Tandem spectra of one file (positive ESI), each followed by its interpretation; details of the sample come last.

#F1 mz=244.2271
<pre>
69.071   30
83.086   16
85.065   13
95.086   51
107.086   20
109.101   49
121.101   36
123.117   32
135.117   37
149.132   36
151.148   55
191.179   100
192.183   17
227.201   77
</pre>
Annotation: Ion formula C14H30NO2+; adduct and structure open. (p = 1.00). Elutes at 291 s.
Peak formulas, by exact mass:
  69.071 C5H9+
  83.086 C6H11+
  85.065 C5H9O+
  95.086 C7H11+
  107.086 C8H11+
  109.101 C8H13+
  121.101 C9H13+
  123.117 C9H15+
  149.132 C11H17+ loss of C3H13NO2
  151.148 C11H19+ loss of C3H11NO2
  191.179 C14H23+ loss of 2 H2O + NH3
  227.201 C14H27O2+ loss of NH3

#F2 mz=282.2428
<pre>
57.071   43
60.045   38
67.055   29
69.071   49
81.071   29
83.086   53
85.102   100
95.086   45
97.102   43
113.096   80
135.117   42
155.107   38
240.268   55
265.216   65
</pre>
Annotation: Ion formula C17H32NO2+; adduct and structure open. (p = 0.97). Elutes at 301 s.
Peak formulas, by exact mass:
  57.071 C4H9+
  60.045 C2H6NO+
  67.055 C5H7+
  69.071 C5H9+
  81.071 C6H9+
  83.086 C6H11+
  85.102 C6H13+
  95.086 C7H11+
  97.102 C7H13+
  113.096 C7H13O+
  135.117 C10H15+
  155.107 C9H15O2+
  265.216 C17H29O2+ loss of NH3

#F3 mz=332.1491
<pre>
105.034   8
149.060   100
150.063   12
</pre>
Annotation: Best structure, with high confidence: Diethylene glycol dibenzoate, O=C(OCCOCCOC(=O)c1ccccc1)c1ccccc1 (C18H18O5, [M+NH4]+). (p = 0.97). Elutes at 303 s.
Peak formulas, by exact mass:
  105.034 C7H5O+ benzoyl
  149.060 C9H9O2+ (piece *CCOC(=O)c1ccccc1)
Chance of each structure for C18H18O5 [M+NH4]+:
  Diethylene glycol dibenzoate, O=C(OCCOCCOC(=O)c1ccccc1)c1ccccc1: 0.97
  none of these: 0.03

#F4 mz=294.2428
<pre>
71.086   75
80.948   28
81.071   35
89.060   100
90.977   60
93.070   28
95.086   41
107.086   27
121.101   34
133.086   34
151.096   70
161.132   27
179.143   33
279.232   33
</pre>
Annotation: Ion formula C18H32NO2+; adduct and structure open. (p = 1.00). Elutes at 304 s.
Peak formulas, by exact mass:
  71.086 C5H11+
  81.071 C6H9+
  93.070 C7H9+
  95.086 C7H11+
  107.086 C8H11+
  121.101 C9H13+
  161.132 C12H17+
  179.143 C12H19O+

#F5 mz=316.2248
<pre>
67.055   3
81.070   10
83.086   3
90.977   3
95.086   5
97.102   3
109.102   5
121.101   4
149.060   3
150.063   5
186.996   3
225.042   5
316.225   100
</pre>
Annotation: Ion formula C18H31NNaO2+; adduct and structure open. This ion alone may not settle the call. (p = 0.98). Elutes at 304 s.
Peak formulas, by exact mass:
  67.055 C5H7+
  81.070 C6H9+
  83.086 C6H11+
  95.086 C7H11+
  97.102 C7H13+
  109.102 C8H13+
  121.101 C9H13+
  149.060 C9H9O2+
  316.225 C18H31NNaO2+ (precursor)

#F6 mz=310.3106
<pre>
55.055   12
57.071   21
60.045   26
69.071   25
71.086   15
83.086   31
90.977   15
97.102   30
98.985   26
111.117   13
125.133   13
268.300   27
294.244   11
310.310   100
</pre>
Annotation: Ion formula C20H40NO+; adduct and structure open. (p = 0.96). Elutes at 322 s.
Peak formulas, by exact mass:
  55.055 C4H7+
  57.071 C4H9+
  60.045 C2H6NO+
  69.071 C5H9+
  71.086 C5H11+
  83.086 C6H11+
  97.102 C7H13+
  111.117 C8H15+
  125.133 C9H17+
  268.300 C18H38N+ loss of C2H2O
  310.310 C20H40NO+ (precursor)

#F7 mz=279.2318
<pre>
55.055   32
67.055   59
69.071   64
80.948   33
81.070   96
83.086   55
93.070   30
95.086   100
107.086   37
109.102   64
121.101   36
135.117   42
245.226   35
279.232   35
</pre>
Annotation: Ion formula C18H31O2+; adduct and structure open. Likely class: Fatty Acyls. (p = 1.00). Elutes at 324 s.
Peak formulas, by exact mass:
  55.055 C4H7+
  67.055 C5H7+
  69.071 C5H9+
  81.070 C6H9+
  83.086 C6H11+
  93.070 C7H9+
  95.086 C7H11+
  107.086 C8H11+
  109.102 C8H13+
  121.101 C9H13+
  135.117 C10H15+
  279.232 C18H31O2+ (precursor)

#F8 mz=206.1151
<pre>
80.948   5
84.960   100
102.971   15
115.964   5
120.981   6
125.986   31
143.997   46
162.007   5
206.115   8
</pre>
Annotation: No annotation. Elutes at 324 s.

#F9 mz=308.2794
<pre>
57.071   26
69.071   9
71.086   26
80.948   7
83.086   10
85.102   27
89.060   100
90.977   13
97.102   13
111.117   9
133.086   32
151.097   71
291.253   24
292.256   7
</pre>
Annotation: C16H38NO4+; most likely C16H34O4 as [M+NH4]+. No structure assigned. (p = 0.97). Elutes at 325 s.
Peak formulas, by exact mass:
  57.071 C4H9+
  69.071 C5H9+
  71.086 C5H11+
  83.086 C6H11+
  85.102 C6H13+
  97.102 C7H13+
  111.117 C8H15+
  151.097 C6H15O4+
  291.253 C16H35O4+ loss of NH3
Chance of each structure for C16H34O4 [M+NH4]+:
  2-[2-(2-decoxyethoxy)ethoxy]ethanol, CCCCCCCCCCOCCOCCOCCO: 0.49
  2-[2-[2-(8-methylnonoxy)ethoxy]ethoxy]ethanol, CC(C)CCCCCCCOCCOCCOCCO: 0.14
  2-[2-[2-(3-methylnonoxy)ethoxy]ethoxy]ethanol, CCCCCCC(C)CCOCCOCCOCCO: 0.06
  2-[2-[2-(7-methylnonoxy)ethoxy]ethoxy]ethanol, CCC(C)CCCCCCOCCOCCOCCO: 0.04
  none of these: 0.27

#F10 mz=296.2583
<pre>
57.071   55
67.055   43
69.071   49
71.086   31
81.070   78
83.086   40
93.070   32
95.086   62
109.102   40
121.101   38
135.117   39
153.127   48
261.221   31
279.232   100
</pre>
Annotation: Ion formula C18H34NO2+; adduct and structure open. (p = 1.00). Elutes at 326 s.
Peak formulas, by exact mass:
  57.071 C4H9+
  67.055 C5H7+
  69.071 C5H9+
  71.086 C5H11+
  81.070 C6H9+
  83.086 C6H11+
  93.070 C7H9+
  95.086 C7H11+
  109.102 C8H13+
  121.101 C9H13+
  135.117 C10H15+
  153.127 C10H17O+
  261.221 C18H29O+ loss of H2O + NH3
  279.232 C18H31O2+ loss of NH3

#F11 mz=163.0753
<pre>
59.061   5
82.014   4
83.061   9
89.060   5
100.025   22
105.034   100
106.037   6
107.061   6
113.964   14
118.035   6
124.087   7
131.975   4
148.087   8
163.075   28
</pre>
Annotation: Ion formula C10H11O2+; adduct and structure open. (p = 0.99). Elutes at 335 s.
Peak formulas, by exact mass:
  105.034 C7H5O+ loss of C3H6O
  163.075 C10H11O2+ (precursor)
Chance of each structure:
  Benzoylacetone, CC(=O)CC(=O)c1ccccc1 as [M+H]+: 0.41
  Allyl benzoate, C=CCOC(=O)c1ccccc1 as [M+H]+: 0.06
  3-hydroxypropyl benzoate, O=C(OCCCO)c1ccccc1 as [M+H-H2O]+: 0.03
  none of these: 0.50

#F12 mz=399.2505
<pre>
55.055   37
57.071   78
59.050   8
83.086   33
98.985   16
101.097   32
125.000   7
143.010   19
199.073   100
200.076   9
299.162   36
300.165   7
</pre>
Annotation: Best structure, with high confidence: Tri(butoxyethyl)phosphate, CCCCOCCOP(=O)(OCCOCCCC)OCCOCCCC (C18H39O7P, [M+H]+). (p = 0.97). Elutes at 336 s.
Peak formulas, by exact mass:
  55.055 C4H7+
  57.071 C4H9+ (piece *CCCC)
  59.050 C3H7O+
  83.086 C6H11+
  98.985 H4O4P+
  101.097 C6H13O+ (piece *CCOCCCC)
  125.000 C2H6O4P+
  143.010 C2H8O5P+
  199.073 C6H16O5P+
  299.162 C12H28O6P+ (piece *OP(=O)(OCCOCCCC)OCCOCCCC)
Chance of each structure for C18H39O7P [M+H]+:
  Tri(butoxyethyl)phosphate, CCCCOCCOP(=O)(OCCOCCCC)OCCOCCCC: 0.97
  none of these: 0.03

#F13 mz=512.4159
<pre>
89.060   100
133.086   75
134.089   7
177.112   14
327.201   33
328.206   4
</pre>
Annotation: C26H58NO8+; most likely C26H54O8 as [M+NH4]+. No structure assigned. (p = 0.96). Elutes at 356 s.
Peak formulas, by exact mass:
  89.060 C4H9O2+
  133.086 C6H13O3+
  177.112 C8H17O4+
  327.201 C14H31O8+
Chance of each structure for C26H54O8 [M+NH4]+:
  Dodecylheptaglycol, CCCCCCCCCCCCOCCOCCOCCOCCOCCOCCOCCO: 0.30
  CCCCCCCCCCC(C)OCCOCCOCCOCCOCCOCCOCCO (in silico): 0.05
  none of these: 0.65

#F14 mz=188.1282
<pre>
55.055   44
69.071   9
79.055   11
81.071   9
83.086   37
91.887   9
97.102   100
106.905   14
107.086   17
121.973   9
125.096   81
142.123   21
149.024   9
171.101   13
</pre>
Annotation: C9H18NO3+; most likely C9H17NO3 as [M+H]+. No structure assigned. (p = 0.91). Elutes at 363 s.
Peak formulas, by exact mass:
  55.055 C4H7+
  69.071 C5H9+
  79.055 C6H7+
  81.071 C6H9+
  83.086 C6H11+
  97.102 C7H13+ loss of C2H5NO3
  107.086 C8H11+ loss of CH7NO3
  125.096 C8H13O+ loss of CH5NO2
  142.123 C8H16NO+ loss of CH2O2
  171.101 C9H15O3+ loss of NH3

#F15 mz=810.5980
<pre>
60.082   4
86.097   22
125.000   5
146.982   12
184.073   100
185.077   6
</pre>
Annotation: C46H85NO8P+; most likely C46H84NO8P as [M+H]+. No structure assigned. (p = 0.91). Elutes at 368 s.
Peak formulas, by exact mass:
  60.082 C3H10N+
  86.097 C5H12N+
  125.000 C2H6O4P+
  184.073 C5H15NO4P+

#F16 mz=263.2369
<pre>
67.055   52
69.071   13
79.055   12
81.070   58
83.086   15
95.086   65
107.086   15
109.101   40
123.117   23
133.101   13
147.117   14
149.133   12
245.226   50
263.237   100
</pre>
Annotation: Ion formula C18H31O+; adduct and structure open. Likely class: Fatty Acyls. (p = 1.00). Elutes at 372 s.
Peak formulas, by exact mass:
  67.055 C5H7+
  69.071 C5H9+
  79.055 C6H7+
  81.070 C6H9+
  83.086 C6H11+
  95.086 C7H11+
  107.086 C8H11+
  109.101 C8H13+
  123.117 C9H15+
  133.101 C10H13+
  147.117 C11H15+
  149.133 C11H17+
  245.226 C18H29+ loss of H2O
  263.237 C18H31O+ (precursor)

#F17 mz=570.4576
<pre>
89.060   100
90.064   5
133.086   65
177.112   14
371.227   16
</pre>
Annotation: C29H64NO9+; most likely C29H60O9 as [M+NH4]+. No structure assigned. (p = 0.96). Elutes at 374 s.
Peak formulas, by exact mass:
  89.060 C4H9O2+
  133.086 C6H13O3+
  177.112 C8H17O4+
  371.227 C16H35O9+
Chance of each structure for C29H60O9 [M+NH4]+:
  CCCCCCCCCCCC(C)OCCOCCOCCOCCOCCOCCOCCOCCO: 0.26
  CCCCCCCCCCCCCOCCOCCOCCOCCOCCOCCOCCOCCO: 0.14
  CCCCCCCCCCC(CC)OCCOCCOCCOCCOCCOCCOCCOCCO (in silico): 0.04
  CCCCCCC(CCCCCC)OCCOCCOCCOCCOCCOCCOCCOCCO (in silico): 0.03
  none of these: 0.53

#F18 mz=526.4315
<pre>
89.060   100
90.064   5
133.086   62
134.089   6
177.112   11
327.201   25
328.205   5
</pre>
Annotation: C27H60NO8+; most likely C27H56O8 as [M+NH4]+. No structure assigned. (p = 0.99). Elutes at 374 s.
Peak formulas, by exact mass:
  327.201 C14H31O8+
Chance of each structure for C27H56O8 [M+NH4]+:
  CCCCCCCCCCCCCOCCOCCOCCOCCOCCOCCOCCO: 0.19
  CCCCCCCCCCCC(C)OCCOCCOCCOCCOCCOCCOCCO (in silico): 0.10
  none of these: 0.71

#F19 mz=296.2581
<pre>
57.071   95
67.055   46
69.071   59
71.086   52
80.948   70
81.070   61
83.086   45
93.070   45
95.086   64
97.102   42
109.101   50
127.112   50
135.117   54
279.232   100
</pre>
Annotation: Ion formula C18H34NO2+; adduct and structure open. (p = 1.00). Elutes at 378 s.
Peak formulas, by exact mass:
  57.071 C4H9+
  67.055 C5H7+
  69.071 C5H9+
  71.086 C5H11+
  81.070 C6H9+
  83.086 C6H11+
  93.070 C7H9+
  95.086 C7H11+
  97.102 C7H13+
  109.101 C8H13+
  127.112 C8H15O+
  135.117 C10H15+
  279.232 C18H31O2+ loss of NH3

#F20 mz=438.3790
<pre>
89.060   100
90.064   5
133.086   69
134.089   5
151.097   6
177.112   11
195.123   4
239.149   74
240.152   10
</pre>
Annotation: C23H52NO6+; most likely C23H48O6 as [M+NH4]+. No structure assigned. Likely class: Organooxygen compounds. (p = 0.90). Elutes at 378 s.
Peak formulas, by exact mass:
  151.097 C6H15O4+
  195.123 C8H19O5+
  239.149 C10H23O6+
Chance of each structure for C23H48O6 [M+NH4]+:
  2-[2-[2-[2-(2-tridecoxyethoxy)ethoxy]ethoxy]ethoxy]ethanol, CCCCCCCCCCCCCOCCOCCOCCOCCOCCO: 0.13
  CCCCCCCCCCCC(C)OCCOCCOCCOCCOCCO (in silico): 0.08
  CCCCCCCC(CCCCC)OCCOCCOCCOCCOCCO: 0.03
  none of these: 0.76

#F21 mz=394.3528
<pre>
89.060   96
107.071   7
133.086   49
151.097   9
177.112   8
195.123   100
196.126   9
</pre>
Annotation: C21H48NO5+; most likely C21H44O5 as [M+NH4]+. No structure assigned. (p = 0.98). Elutes at 378 s.
Peak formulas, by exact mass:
  107.071 C4H11O3+
  151.097 C6H15O4+
  195.123 C8H19O5+
Chance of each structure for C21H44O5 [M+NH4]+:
  2-[2-[2-(2-tridecoxyethoxy)ethoxy]ethoxy]ethanol, CCCCCCCCCCCCCOCCOCCOCCOCCO: 0.13
  2-[2-[2-(2-tridecan-7-yloxyethoxy)ethoxy]ethoxy]ethanol, CCCCCCC(CCCCCC)OCCOCCOCCOCCO: 0.06
  CCCCCCCCCCCC(C)OCCOCCOCCOCCO (in silico): 0.04
  none of these: 0.77

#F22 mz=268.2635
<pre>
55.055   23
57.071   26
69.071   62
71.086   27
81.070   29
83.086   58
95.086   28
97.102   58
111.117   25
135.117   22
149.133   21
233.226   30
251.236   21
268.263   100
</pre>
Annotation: Ion formula C17H34NO+; adduct and structure open. (p = 1.00). Elutes at 380 s.
Peak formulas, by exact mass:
  55.055 C4H7+
  57.071 C4H9+
  69.071 C5H9+
  71.086 C5H11+
  81.070 C6H9+
  83.086 C6H11+
  95.086 C7H11+
  97.102 C7H13+
  111.117 C8H15+
  135.117 C10H15+
  233.226 C17H29+ loss of H2O + NH3
  268.263 C17H34NO+ (precursor)

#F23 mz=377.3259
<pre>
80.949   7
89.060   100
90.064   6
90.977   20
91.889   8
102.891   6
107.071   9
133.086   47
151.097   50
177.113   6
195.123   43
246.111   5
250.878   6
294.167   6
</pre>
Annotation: C21H45O5+; most likely C21H44O5 as [M+H]+. No structure assigned. (p = 0.96). Elutes at 380 s.
Peak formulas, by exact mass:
  107.071 C4H11O3+
  151.097 C6H15O4+
  195.123 C8H19O5+
Chance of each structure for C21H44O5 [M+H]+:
  2-[2-[2-(2-tridecoxyethoxy)ethoxy]ethoxy]ethanol, CCCCCCCCCCCCCOCCOCCOCCOCCO: 0.46
  2-[2-[2-[2-(11-methyldodecoxy)ethoxy]ethoxy]ethoxy]ethanol, CC(C)CCCCCCCCCCOCCOCCOCCOCCO: 0.03
  none of these: 0.51

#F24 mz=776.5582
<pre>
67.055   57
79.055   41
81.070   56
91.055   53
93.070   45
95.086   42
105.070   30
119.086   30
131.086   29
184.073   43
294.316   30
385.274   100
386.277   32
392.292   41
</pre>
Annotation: Ion formula C45H79NO7P+; adduct and structure open. (p = 0.99). Elutes at 386 s.
Peak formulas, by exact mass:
  67.055 C5H7+
  79.055 C6H7+
  81.070 C6H9+
  91.055 C7H7+
  93.070 C7H9+
  95.086 C7H11+
  105.070 C8H9+
  119.086 C9H11+
  131.086 C10H11+
  184.073 C5H15NO4P+
  294.316 C20H40N+
  392.292 C24H40O4+•

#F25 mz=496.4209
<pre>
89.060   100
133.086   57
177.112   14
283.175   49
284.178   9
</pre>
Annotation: C26H58NO7+; most likely C26H54O7 as [M+NH4]+. No structure assigned. (p = 0.92). Elutes at 395 s.
Peak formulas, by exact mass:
  283.175 C12H27O7+
Chance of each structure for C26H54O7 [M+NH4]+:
  3,6,9,12,15,18-Hexaoxadotriacontan-1-ol, CCCCCCCCCCCCCCOCCOCCOCCOCCOCCOCCO: 0.30
  CCCCCCCCCCCCC(C)OCCOCCOCCOCCOCCOCCO (in silico): 0.07
  none of these: 0.63

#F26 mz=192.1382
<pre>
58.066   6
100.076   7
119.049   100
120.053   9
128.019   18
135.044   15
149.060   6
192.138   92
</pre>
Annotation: Ion formula C12H18NO+; adduct and structure open. (p = 1.00). Elutes at 396 s.
Peak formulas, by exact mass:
  58.066 C3H8N+
  100.076 C5H10NO+ loss of C7H8
  119.049 C8H7O+ loss of C4H11N
  192.138 C12H18NO+ (precursor)

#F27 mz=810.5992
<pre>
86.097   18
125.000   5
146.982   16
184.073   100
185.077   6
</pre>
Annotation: C46H85NO8P+; most likely C46H84NO8P as [M+H]+. No structure assigned. (p = 0.94). Elutes at 401 s.
Peak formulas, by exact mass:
  86.097 C5H12N+
  125.000 C2H6O4P+
  184.073 C5H15NO4P+

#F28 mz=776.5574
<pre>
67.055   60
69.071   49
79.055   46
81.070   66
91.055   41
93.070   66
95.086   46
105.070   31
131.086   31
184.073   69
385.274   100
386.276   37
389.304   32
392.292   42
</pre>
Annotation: Ion formula C45H79NO7P+; adduct and structure open. Likely class: Glycerophospholipids. (p = 1.00). Elutes at 408 s.
Peak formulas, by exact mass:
  67.055 C5H7+
  69.071 C5H9+
  79.055 C6H7+
  81.070 C6H9+
  91.055 C7H7+
  93.070 C7H9+
  95.086 C7H11+
  105.070 C8H9+
  131.086 C10H11+
  184.073 C5H15NO4P+
  389.304 C25H41O3+
  392.292 C20H43NO4P+

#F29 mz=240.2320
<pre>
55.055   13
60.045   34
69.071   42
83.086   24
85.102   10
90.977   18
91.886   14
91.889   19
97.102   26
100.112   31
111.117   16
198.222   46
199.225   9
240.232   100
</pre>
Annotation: Ion formula C15H30NO+; adduct and structure open. (p = 1.00). Elutes at 421 s.
Peak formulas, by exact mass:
  55.055 C4H7+
  60.045 C2H6NO+
  69.071 C5H9+
  83.086 C6H11+
  85.102 C6H13+
  97.102 C7H13+
  100.112 C6H14N+
  111.117 C8H15+
  198.222 C13H28N+ loss of C2H2O
  240.232 C15H30NO+ (precursor)

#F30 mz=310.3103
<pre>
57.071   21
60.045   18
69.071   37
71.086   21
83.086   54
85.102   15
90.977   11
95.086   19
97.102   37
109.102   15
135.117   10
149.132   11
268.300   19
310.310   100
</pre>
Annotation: Ion formula C20H40NO+; adduct and structure open. (p = 1.00). Elutes at 428 s.
Peak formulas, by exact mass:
  57.071 C4H9+
  60.045 C2H6NO+
  69.071 C5H9+
  71.086 C5H11+
  83.086 C6H11+
  85.102 C6H13+
  95.086 C7H11+
  97.102 C7H13+
  109.102 C8H13+
  135.117 C10H15+
  149.132 C11H17+
  268.300 C18H38N+ loss of C2H2O
  310.310 C20H40NO+ (precursor)
Chance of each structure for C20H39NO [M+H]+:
  N-[(Z)-octadec-9-enyl]acetamide, CCCCCCCCC=CCCCCCCCCNC(C)=O: 0.30
  none of these: 0.70

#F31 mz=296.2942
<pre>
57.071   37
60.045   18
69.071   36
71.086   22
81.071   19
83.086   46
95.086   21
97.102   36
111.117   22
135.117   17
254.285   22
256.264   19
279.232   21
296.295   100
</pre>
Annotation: Ion formula C19H38NO+; adduct and structure open. (p = 0.99). Elutes at 429 s.
Peak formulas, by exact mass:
  57.071 C4H9+
  60.045 C2H6NO+
  69.071 C5H9+
  71.086 C5H11+
  81.071 C6H9+
  83.086 C6H11+
  95.086 C7H11+
  97.102 C7H13+
  111.117 C8H15+
  135.117 C10H15+
  254.285 C17H36N+ loss of C2H2O
  256.264 C16H34NO+ loss of C3H4
  296.295 C19H38NO+ (precursor)

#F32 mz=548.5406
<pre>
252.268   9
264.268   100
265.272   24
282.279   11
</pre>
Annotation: ceramide; Cer 18:1;O2/18:0; C36H71NO3; [M+H-H2O]+. Elutes at 431 s.
Peak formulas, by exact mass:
  252.268 C17H34N+
  264.268 C18H34N+
  282.279 C18H36NO+

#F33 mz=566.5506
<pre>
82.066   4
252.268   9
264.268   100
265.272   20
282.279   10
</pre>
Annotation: Cer 18:1;O2/18:0, C36H71NO3, [M+H]+; ceramide by its class-specific fragments. Elutes at 437 s.
Peak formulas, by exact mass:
  82.066 C5H8N+
  252.268 C17H34N+
  264.268 C18H34N+
  282.279 C18H36NO+

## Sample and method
Mass spectrometer: Q Exactive
Study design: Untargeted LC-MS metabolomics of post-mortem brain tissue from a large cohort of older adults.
Run type: blank
Project: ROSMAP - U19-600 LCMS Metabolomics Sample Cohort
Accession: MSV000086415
